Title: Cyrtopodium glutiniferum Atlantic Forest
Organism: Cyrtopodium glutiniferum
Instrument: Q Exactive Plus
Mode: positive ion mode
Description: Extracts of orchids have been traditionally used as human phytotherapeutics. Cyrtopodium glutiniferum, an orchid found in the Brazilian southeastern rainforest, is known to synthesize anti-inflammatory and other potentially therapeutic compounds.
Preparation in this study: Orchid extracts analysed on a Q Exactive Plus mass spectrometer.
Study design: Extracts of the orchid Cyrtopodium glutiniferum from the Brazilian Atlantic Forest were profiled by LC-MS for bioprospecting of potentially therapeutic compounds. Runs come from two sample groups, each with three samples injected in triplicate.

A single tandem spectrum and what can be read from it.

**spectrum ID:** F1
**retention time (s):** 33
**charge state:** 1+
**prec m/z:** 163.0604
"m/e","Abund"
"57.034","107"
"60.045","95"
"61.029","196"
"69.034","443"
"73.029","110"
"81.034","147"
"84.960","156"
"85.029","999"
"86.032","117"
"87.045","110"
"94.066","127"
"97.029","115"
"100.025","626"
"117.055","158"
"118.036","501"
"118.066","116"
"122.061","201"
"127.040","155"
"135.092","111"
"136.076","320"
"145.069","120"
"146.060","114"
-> Composition C6H11O5+; not identified further.
Peak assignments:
- 127.040: C6H7O3+ loss of 2 H2O
- 117.055: C5H9O3+ loss of CH2O2
- 97.029: C5H5O2+ loss of CH6O3
- 87.045: C4H7O2+ loss of C2H4O3
- 85.029: C4H5O2+ loss of C2H6O3
- 81.034: C5H5O+ loss of CH6O4
- 73.029: C3H5O2+ loss of C3H6O3
- 69.034: C4H5O+ loss of C2H6O4
- 61.029: C2H5O2+
- 57.034: C3H5O+
